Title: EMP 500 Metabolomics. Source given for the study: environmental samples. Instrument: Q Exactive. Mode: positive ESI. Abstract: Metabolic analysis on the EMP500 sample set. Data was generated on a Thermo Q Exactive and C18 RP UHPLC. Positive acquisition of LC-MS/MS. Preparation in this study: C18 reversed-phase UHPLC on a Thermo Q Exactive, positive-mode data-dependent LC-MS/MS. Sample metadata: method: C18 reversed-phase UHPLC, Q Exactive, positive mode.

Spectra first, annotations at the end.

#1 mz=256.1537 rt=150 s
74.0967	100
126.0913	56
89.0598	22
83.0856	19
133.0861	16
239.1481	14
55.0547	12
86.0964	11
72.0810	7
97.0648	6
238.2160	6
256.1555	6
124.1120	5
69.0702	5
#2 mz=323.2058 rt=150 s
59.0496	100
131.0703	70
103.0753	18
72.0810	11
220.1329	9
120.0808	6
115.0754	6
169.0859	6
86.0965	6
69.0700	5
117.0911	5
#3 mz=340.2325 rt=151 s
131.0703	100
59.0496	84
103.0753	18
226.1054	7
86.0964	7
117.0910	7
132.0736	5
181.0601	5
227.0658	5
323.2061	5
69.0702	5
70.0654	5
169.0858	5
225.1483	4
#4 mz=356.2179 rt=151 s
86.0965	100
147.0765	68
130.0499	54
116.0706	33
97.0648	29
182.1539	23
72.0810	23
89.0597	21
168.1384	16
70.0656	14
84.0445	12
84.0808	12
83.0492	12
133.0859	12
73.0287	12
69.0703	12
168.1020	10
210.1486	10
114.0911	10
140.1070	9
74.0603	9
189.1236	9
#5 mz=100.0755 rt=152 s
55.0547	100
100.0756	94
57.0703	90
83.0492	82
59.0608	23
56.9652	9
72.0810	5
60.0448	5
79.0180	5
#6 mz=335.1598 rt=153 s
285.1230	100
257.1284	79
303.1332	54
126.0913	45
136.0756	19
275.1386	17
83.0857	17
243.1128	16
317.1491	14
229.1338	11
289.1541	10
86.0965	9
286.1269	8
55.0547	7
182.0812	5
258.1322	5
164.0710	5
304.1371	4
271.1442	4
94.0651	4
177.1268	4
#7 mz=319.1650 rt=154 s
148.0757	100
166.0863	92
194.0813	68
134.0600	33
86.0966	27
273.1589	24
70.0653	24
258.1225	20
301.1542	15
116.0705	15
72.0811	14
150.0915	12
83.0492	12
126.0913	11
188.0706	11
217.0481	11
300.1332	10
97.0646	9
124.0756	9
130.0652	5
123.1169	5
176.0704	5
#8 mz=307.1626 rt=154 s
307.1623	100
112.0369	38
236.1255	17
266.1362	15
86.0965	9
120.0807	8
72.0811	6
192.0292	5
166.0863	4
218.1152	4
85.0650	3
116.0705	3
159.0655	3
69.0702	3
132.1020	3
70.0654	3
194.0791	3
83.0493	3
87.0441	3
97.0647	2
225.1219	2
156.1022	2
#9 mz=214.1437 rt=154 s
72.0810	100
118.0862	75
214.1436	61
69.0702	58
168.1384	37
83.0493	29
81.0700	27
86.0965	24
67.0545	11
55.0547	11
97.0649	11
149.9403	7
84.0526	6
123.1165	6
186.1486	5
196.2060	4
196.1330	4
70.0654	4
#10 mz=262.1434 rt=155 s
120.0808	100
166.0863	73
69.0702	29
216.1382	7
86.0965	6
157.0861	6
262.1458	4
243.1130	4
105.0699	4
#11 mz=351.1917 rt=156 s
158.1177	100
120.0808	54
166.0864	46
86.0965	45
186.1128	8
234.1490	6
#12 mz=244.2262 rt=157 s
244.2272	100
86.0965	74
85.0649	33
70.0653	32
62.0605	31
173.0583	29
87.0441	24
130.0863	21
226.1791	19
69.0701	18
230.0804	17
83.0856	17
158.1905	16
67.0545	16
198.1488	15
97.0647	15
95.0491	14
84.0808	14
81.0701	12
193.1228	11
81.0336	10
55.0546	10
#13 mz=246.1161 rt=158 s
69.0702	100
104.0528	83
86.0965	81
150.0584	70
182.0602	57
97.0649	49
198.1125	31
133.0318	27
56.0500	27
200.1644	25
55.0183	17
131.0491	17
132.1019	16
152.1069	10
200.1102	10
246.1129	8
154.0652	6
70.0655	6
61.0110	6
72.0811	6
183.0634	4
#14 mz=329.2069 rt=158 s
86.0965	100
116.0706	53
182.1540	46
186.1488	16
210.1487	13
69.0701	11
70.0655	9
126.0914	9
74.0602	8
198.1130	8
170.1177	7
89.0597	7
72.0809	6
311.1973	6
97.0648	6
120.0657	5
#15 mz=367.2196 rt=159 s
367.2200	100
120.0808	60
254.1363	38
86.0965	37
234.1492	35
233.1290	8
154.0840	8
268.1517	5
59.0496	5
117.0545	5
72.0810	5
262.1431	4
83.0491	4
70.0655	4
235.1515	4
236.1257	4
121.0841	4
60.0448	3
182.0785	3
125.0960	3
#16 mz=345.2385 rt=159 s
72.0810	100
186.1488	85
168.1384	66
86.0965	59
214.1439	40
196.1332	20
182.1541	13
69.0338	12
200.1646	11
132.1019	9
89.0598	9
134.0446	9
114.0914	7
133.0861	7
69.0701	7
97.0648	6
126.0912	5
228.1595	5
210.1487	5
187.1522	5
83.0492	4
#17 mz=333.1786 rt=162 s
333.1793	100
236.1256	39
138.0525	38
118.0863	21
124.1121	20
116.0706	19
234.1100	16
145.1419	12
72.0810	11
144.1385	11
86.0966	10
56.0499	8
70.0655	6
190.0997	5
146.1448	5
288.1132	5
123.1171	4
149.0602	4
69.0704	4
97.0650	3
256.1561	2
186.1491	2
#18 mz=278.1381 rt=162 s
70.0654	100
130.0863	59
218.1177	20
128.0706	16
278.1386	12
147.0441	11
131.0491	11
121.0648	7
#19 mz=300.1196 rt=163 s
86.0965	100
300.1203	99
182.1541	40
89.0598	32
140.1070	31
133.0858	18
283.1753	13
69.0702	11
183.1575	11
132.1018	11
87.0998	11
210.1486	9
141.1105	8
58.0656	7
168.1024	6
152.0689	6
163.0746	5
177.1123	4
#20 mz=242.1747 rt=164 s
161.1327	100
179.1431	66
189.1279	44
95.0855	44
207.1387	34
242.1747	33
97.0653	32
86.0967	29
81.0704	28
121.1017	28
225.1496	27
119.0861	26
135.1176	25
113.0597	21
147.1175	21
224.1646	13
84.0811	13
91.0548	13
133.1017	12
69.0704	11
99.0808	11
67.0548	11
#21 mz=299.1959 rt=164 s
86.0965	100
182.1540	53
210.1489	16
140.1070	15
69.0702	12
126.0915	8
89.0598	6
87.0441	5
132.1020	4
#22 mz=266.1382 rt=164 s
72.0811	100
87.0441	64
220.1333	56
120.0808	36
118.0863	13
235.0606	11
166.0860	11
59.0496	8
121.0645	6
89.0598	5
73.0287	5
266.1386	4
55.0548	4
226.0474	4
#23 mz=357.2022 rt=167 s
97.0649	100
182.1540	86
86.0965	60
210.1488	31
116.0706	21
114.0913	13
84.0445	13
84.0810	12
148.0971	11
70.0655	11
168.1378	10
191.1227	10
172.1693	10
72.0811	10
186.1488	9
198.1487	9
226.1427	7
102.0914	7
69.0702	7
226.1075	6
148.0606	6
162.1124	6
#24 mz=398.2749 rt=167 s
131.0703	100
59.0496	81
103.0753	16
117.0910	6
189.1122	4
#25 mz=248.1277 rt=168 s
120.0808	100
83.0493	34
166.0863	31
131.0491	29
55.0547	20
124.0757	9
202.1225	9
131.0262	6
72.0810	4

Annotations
1 (256.1537): Tentative composition C13H22NO4+.
Assigned peaks: 55.0547: C4H7+ | 69.0702: C5H9+ | 72.0810: C4H10N+ | 74.0967: C4H12N+ | 83.0856: C6H11+ | 86.0964: C5H12N+ | 89.0598: C4H9O2+ | 97.0648: C6H9O+ | 124.1120: C8H14N+ | 126.0913: C7H12NO+ | 133.0861: C6H13O3+ | 256.1555: C13H22NO4+ (precursor)
2 (323.2058): Ion C15H31O7+, likely [M+H]+ of C15H30O7; structure open. Likely class: Organooxygen compounds.
Assigned peaks: 59.0496: C3H7O+ | 69.0700: C5H9+ | 103.0753: C5H11O2+ | 115.0754: C6H11O2+ | 117.0911: C6H13O2+ | 131.0703: C6H11O3+ | 169.0859: C9H13O3+
3 (340.2325): Ion C15H34NO7+, likely [M+NH4]+ of C15H30O7; structure open. Likely class: Organooxygen compounds.
Structure candidates for C15H30O7 [M+NH4]+, most likely first: CC(O)COC(C)COC(C)COC(C)COC(C)C(=O)O (in silico) (0.17) | none of these (0.83)
Assigned peaks: 59.0496: C3H7O+ | 69.0702: C5H9+ | 103.0753: C5H11O2+ | 117.0910: C6H13O2+ | 131.0703: C6H11O3+ | 169.0858: C9H13O3+ | 225.1483: C13H21O3+ | 323.2061: C15H31O7+ (NH3 lost)
4 (356.2179): Ion C17H30N3O5+, likely [M+H]+ of C17H29N3O5; structure open.
Assigned peaks: 69.0703: C5H9+ | 70.0656: C4H8N+ | 72.0810: C4H10N+ | 73.0287: C3H5O2+ | 74.0603: C3H8NO+ | 83.0492: C5H7O+ | 84.0445: C4H6NO+ | 84.0808: C5H10N+ | 86.0965: C5H12N+ | 97.0648: C6H9O+ | 114.0911: C6H12NO+ | 116.0706: C5H10NO2+ | 130.0499: C5H8NO3+ | 140.1070: C8H14NO+ | 147.0765: C5H11N2O3+ | 168.1020: C9H14NO2+ | 168.1384: C10H18NO+ | 182.1539: C11H20NO+ | 189.1236: C8H17N2O3+ | 210.1486: C12H20NO2+
5 (100.0755): Composition C5H10NO+; not identified further.
Assigned peaks: 55.0547: C4H7+ (CH3NO lost) | 57.0703: C4H9+ (HNCO lost) | 60.0448: C2H6NO+ (C3H4 lost) | 72.0810: C4H10N+ (CO lost) | 83.0492: C5H7O+ (NH3 lost) | 100.0756: C5H10NO+ (precursor)
6 (335.1598): Ion C17H23N2O5+, likely [M+H]+ of C17H22N2O5; structure open.
Assigned peaks: 55.0547: C4H7+ | 83.0857: C6H11+ | 86.0965: C5H12N+ | 94.0651: C6H8N+ | 126.0913: C7H12NO+ | 136.0756: C8H10NO+ | 164.0710: C9H10NO2+ | 177.1268: C12H17O+ | 182.0812: C9H12NO3+ | 229.1338: C14H17N2O+ | 243.1128: C14H15N2O2+ (C3H8O3 lost) | 257.1284: C15H17N2O2+ (C2H6O3 lost) | 271.1442: C16H19N2O2+ (CH2O2 + H2O lost) | 275.1386: C15H19N2O3+ (C2H4O2 lost) | 285.1230: C16H17N2O3+ (CH6O2 lost) | 289.1541: C16H21N2O3+ (CH2O2 lost) | 303.1332: C16H19N2O4+ (CH4O lost) | 317.1491: C17H21N2O4+ (H2O lost)
7 (319.1650): Ion C17H23N2O4+, likely [M+H]+ of C17H22N2O4; structure open.
Structure candidates for C17H22N2O4 [M+H]+, most likely first: CCc1c(Cc2[nH]c(C(=O)O)c(C)c2CC)[nH]c(C(=O)O)c1C (0.07) | O=CN(CCc1c[nH]c2ccc(O)cc12)C(=O)CCCCCO (0.04) | none of these (0.89)
Assigned peaks: 70.0653: C4H8N+ | 72.0811: C4H10N+ | 83.0492: C5H7O+ | 86.0966: C5H12N+ | 97.0646: C6H9O+ | 116.0705: C5H10NO2+ | 123.1169: C9H15+ | 124.0756: C7H10NO+ | 126.0913: C7H12NO+ | 130.0652: C9H8N+ | 134.0600: C8H8NO+ | 148.0757: C9H10NO+ | 150.0915: C9H12NO+ | 166.0863: C9H12NO2+ | 176.0704: C10H10NO2+ | 188.0706: C11H10NO2+ | 194.0813: C10H12NO3+ | 273.1589: C16H21N2O2+ (CH2O2 lost) | 301.1542: C17H21N2O3+ (H2O lost)
8 (307.1626): Ion C14H24N2NaO4+, likely [M+Na]+ of C14H24N2O4; structure open.
Assigned peaks: 69.0702: C5H9+ | 70.0654: C4H8N+ | 72.0811: C4H10N+ | 83.0493: C5H7O+ | 85.0650: C5H9O+ | 86.0965: C5H12N+ | 87.0441: C4H7O2+ | 97.0647: C6H9O+ | 112.0369: C3H7NNaO2+ | 116.0705: C5H10NO2+ | 120.0807: C8H10N+ | 132.1020: C6H14NO2+ | 156.1022: C8H14NO2+ | 159.0655: C7H11O4+ | 166.0863: C9H12NO2+ | 194.0791: C8H13NNaO3+ | 218.1152: C11H17NNaO2+ (C3H7NO2 lost) | 225.1219: C9H18N2NaO3+ (C5H6O lost) | 236.1255: C11H19NNaO3+ (C3H5NO lost) | 266.1362: C12H21NNaO4+ (C2H3N lost) | 307.1623: C14H24N2NaO4+ (precursor)
9 (214.1437): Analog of FA 10:2 amide of valine; mass difference -54.0470, -C4H6. Likely C11H19NO3, observed as [M+H]+. The link is tentative.
Assigned peaks: 55.0547: C4H7+ | 67.0545: C5H7+ | 69.0702: C5H9+ | 72.0810: C4H10N+ | 81.0700: C6H9+ | 83.0493: C5H7O+ | 97.0649: C6H9O+ | 118.0862: C5H12NO2+ (C6H8O lost) | 123.1165: C9H15+ (C2H5NO3 lost) | 168.1384: C10H18NO+ (CH2O2 lost) | 196.1330: C11H18NO2+ (H2O lost) | 214.1436: C11H20NO3+ (precursor)
10 (262.1434): Ion C15H20NO3+, likely [M+H]+ of C15H19NO3; structure open.
Assigned peaks: 69.0702: C5H9+ | 86.0965: C5H12N+ | 105.0699: C8H9+ | 120.0808: C8H10N+ | 157.0861: C8H13O3+ | 166.0863: C9H12NO2+ (C6H8O lost) | 216.1382: C14H18NO+ (CH2O2 lost) | 262.1458: C15H20NO3+ (precursor)
11 (351.1917): Ion C18H27N2O5+, likely [M+H]+ of C18H26N2O5; structure open.
Structure candidates for C18H26N2O5 [M+H]+, most likely first: CCC(C)C(NC(=O)C(C)O)C(=O)NC(Cc1ccccc1)C(=O)O (in silico) (0.15) | CC(C)CC(NC(=O)C(C)O)C(=O)NC(Cc1ccccc1)C(=O)O (in silico) (0.03) | none of these (0.82)
Assigned peaks: 86.0965: C5H12N+ | 120.0808: C8H10N+ | 158.1177: C8H16NO2+ | 166.0864: C9H12NO2+ | 186.1128: C9H16NO3+ | 234.1490: C14H20NO2+
12 (244.2262): Level 3: NAE 12:0 | C14H29NO2 | [M+H]+. Branching and the place of the chain on the backbone are not determined.
Assigned peaks: 55.0546: C4H7+ | 62.0605: C2H8NO+ | 67.0545: C5H7+ | 69.0701: C5H9+ | 70.0653: C4H8N+ | 81.0336: C5H5O+ | 81.0701: C6H9+ | 83.0856: C6H11+ | 84.0808: C5H10N+ | 85.0649: C5H9O+ | 87.0441: C4H7O2+ | 95.0491: C6H7O+ | 97.0647: C6H9O+ | 130.0863: C6H12NO2+ | 158.1905: C10H24N+ (C4H6O2 lost) | 244.2272: C14H30NO2+ (precursor)
13 (246.1161): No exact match. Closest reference: Met-C6:0, CCCCCC(=O)NC(CCSC)C(=O)O ([M+H]+ 248.1315), shifted by -2.0157 (-H2). Ion C11H20NO3S+, neutral C11H19NO3S. The link is tentative.
Assigned peaks: 56.0500: C3H6N+ | 61.0110: C2H5S+ | 69.0702: C5H9+ | 86.0965: C5H12N+ | 97.0649: C6H9O+ | 104.0528: C4H10NS+ | 133.0318: C5H9O2S+ | 150.0584: C5H12NO2S+ (C6H8O lost) | 152.1069: C9H14NO+ (C2H6O2S lost) | 198.1125: C10H16NO3+ (CH4S lost) | 200.1102: C10H18NOS+ (CH2O2 lost)
14 (329.2069): Ion C16H29N2O5+, likely [M+H]+ of C16H28N2O5; structure open. Likely class: Carboxylic acids and derivatives.
Assigned peaks: 69.0701: C5H9+ | 70.0655: C4H8N+ | 72.0809: C4H10N+ | 74.0602: C3H8NO+ | 86.0965: C5H12N+ | 89.0597: C4H9O2+ | 97.0648: C6H9O+ | 116.0706: C5H10NO2+ | 120.0657: C4H10NO3+ | 126.0914: C7H12NO+ | 170.1177: C9H16NO2+ | 182.1540: C11H20NO+ | 186.1488: C10H20NO2+ | 198.1130: C10H16NO3+ | 210.1487: C12H20NO2+ | 311.1973: C16H27N2O4+ (H2O lost)
15 (367.2196): Ion C17H32N2NaO5+, likely [M+Na]+ of C17H32N2O5; structure open. Likely class: Carboxylic acids and derivatives.
Assigned peaks: 59.0496: C3H7O+ | 60.0448: C2H6NO+ | 70.0655: C4H8N+ | 72.0810: C4H10N+ | 83.0491: C5H7O+ | 86.0965: C5H12N+ | 117.0545: C5H9O3+ | 120.0808: C8H10N+ | 125.0960: C8H13O+ | 154.0840: C6H13NNaO2+ | 182.0785: C7H13NNaO3+ | 234.1492: C14H20NO2+ | 236.1257: C11H19NNaO3+ | 254.1363: C11H21NNaO4+ | 262.1431: C15H20NO3+ | 268.1517: C12H23NNaO4+ (C5H9NO lost) | 367.2200: C17H32N2NaO5+ (precursor)
16 (345.2385): Ion C17H33N2O5+, likely [M+H]+ of C17H32N2O5; structure open. Likely class: Carboxylic acids and derivatives.
Assigned peaks: 69.0338: C4H5O+ | 69.0701: C5H9+ | 72.0810: C4H10N+ | 83.0492: C5H7O+ | 86.0965: C5H12N+ | 97.0648: C6H9O+ | 114.0914: C6H12NO+ | 126.0912: C7H12NO+ | 132.1019: C6H14NO2+ | 134.0446: C4H8NO4+ | 168.1384: C10H18NO+ | 182.1541: C11H20NO+ | 186.1488: C10H20NO2+ | 196.1332: C11H18NO2+ | 200.1646: C11H22NO2+ | 210.1487: C12H20NO2+ | 214.1439: C11H20NO3+ | 228.1595: C12H22NO3+
17 (333.1786): Ion C16H26N2NaO4+, likely [M+Na]+ of C16H26N2O4; structure open.
Assigned peaks: 56.0499: C3H6N+ | 69.0704: C5H9+ | 70.0655: C4H8N+ | 72.0810: C4H10N+ | 86.0966: C5H12N+ | 97.0650: C6H9O+ | 116.0706: C5H10NO2+ | 118.0863: C5H12NO2+ | 123.1171: C9H15+ | 124.1121: C8H14N+ | 138.0525: C5H9NNaO2+ | 144.1385: C8H18NO+ | 149.0602: C9H9O2+ | 186.1491: C10H20NO2+ | 190.0997: C12H14O2+• | 234.1100: C11H17NNaO3+ (C5H9NO lost) | 236.1256: C11H19NNaO3+ (C5H7NO lost) | 333.1793: C16H26N2NaO4+ (precursor)
18 (278.1381): Ion C15H20NO4+, likely [M+H]+ of C15H19NO4; structure open. Likely class: Carboxylic acids and derivatives.
Structure candidates for C15H19NO4 [M+H]+, most likely first: COC(=O)C1CCCN1C(=O)C(O)Cc1ccccc1 (in silico) (0.21) | none of these (0.79)
Assigned peaks: 70.0654: C4H8N+ | 121.0648: C8H9O+ | 128.0706: C6H10NO2+ | 130.0863: C6H12NO2+ | 131.0491: C9H7O+ | 147.0441: C9H7O2+ | 218.1177: C13H16NO2+ (C2H4O2 lost) | 278.1386: C15H20NO4+ (precursor)
19 (300.1196): Ion C15H19NNaO4+, likely [M+Na]+ of C15H19NO4; structure open. Likely class: Carboxylic acids and derivatives. This ion alone may not settle the call.
Assigned peaks: 58.0656: C3H8N+ | 69.0702: C5H9+ | 86.0965: C5H12N+ | 132.1018: C6H14NO2+ | 140.1070: C8H14NO+ | 152.0689: C6H11NNaO2+ | 163.0746: C10H11O2+ | 168.1024: C9H14NO2+ | 300.1203: C15H19NNaO4+ (precursor)
20 (242.1747): Composition C13H24NO3+; not identified further.
Assigned peaks: 67.0548: C5H7+ | 69.0704: C5H9+ | 81.0704: C6H9+ | 84.0811: C5H10N+ | 86.0967: C5H12N+ | 91.0548: C7H7+ | 95.0855: C7H11+ | 97.0653: C6H9O+ | 99.0808: C6H11O+ | 113.0597: C6H9O2+ | 119.0861: C9H11+ | 121.1017: C9H13+ | 133.1017: C10H13+ | 135.1176: C10H15+ | 147.1175: C11H15+ (C2H9NO3 lost) | 161.1327: C12H17+ (CH7NO3 lost) | 179.1431: C12H19O+ (CH5NO2 lost) | 189.1279: C13H17O+ (2 H2O + NH3 lost) | 207.1387: C13H19O2+ (H2O + NH3 lost) | 224.1646: C13H22NO2+ (H2O lost) | 225.1496: C13H21O3+ (NH3 lost) | 242.1747: C13H24NO3+ (precursor)
21 (299.1959): Ion C15H27N2O4+, likely [M+H]+ of C15H26N2O4; structure open. Likely class: Carboxylic acids and derivatives.
Assigned peaks: 69.0702: C5H9+ | 86.0965: C5H12N+ | 87.0441: C4H7O2+ | 126.0915: C7H12NO+ | 132.1020: C6H14NO2+ | 140.1070: C8H14NO+ | 182.1540: C11H20NO+ | 210.1489: C12H20NO2+ (C3H7NO2 lost)
22 (266.1382): Composition C14H20NO4+; not identified further. Likely class: Carboxylic acids and derivatives.
Assigned peaks: 55.0548: C4H7+ | 59.0496: C3H7O+ | 72.0811: C4H10N+ | 73.0287: C3H5O2+ | 87.0441: C4H7O2+ | 118.0863: C5H12NO2+ | 120.0808: C8H10N+ | 121.0645: C8H9O+ | 166.0860: C9H12NO2+ | 220.1333: C13H18NO2+ (CH2O2 lost) | 266.1386: C14H20NO4+ (precursor)
23 (357.2022): Ion C17H29N2O6+, likely [M+H]+ of C17H28N2O6; structure open. Likely class: Carboxylic acids and derivatives.
Assigned peaks: 69.0702: C5H9+ | 70.0655: C4H8N+ | 72.0811: C4H10N+ | 84.0445: C4H6NO+ | 84.0810: C5H10N+ | 86.0965: C5H12N+ | 97.0649: C6H9O+ | 102.0914: C5H12NO+ | 114.0913: C6H12NO+ | 116.0706: C5H10NO2+ | 148.0606: C5H10NO4+ | 148.0971: C6H14NO3+ | 162.1124: C7H16NO3+ | 168.1378: C10H18NO+ | 172.1693: C10H22NO+ | 182.1540: C11H20NO+ | 186.1488: C10H20NO2+ | 198.1487: C11H20NO2+ | 210.1488: C12H20NO2+ | 226.1075: C11H16NO4+ | 226.1427: C12H20NO3+
24 (398.2749): Ion C18H40NO8+, likely [M+NH4]+ of C18H36O8; structure open. Likely class: Organooxygen compounds.
Structure candidates for C18H36O8 [M+NH4]+, most likely first: CC(O)COC(C)COC(C)COC(C)COC(C)COC(C)C(=O)O (in silico) (0.20) | CC(O)COC(C)COC(C)COC(C)C(=O)OC(C)COC(C)CO (0.03) | none of these (0.77)
Assigned peaks: 59.0496: C3H7O+ | 103.0753: C5H11O2+ | 117.0910: C6H13O2+ | 131.0703: C6H11O3+ | 189.1122: C9H17O4+
25 (248.1277): Ion C14H18NO3+, likely [M+H]+ of C14H17NO3; structure open. Likely class: Carboxylic acids and derivatives.
Structure candidates for C14H17NO3 [M+H]+, most likely first: 2-(pent-2-enoylamino)-3-phenylpropanoic acid, CCC=CC(=O)NC(Cc1ccccc1)C(=O)O (in silico) (0.09) | 2-(3-methylbut-2-enoylamino)-3-phenylpropanoic acid, CC(C)=CC(=O)NC(Cc1ccccc1)C(=O)O (0.05) | none of these (0.86)
Assigned peaks: 55.0547: C4H7+ | 72.0810: C4H10N+ | 83.0493: C5H7O+ | 120.0808: C8H10N+ | 124.0757: C7H10NO+ | 131.0491: C9H7O+ | 166.0863: C9H12NO2+ (C5H6O lost) | 202.1225: C13H16NO+ (CH2O2 lost)
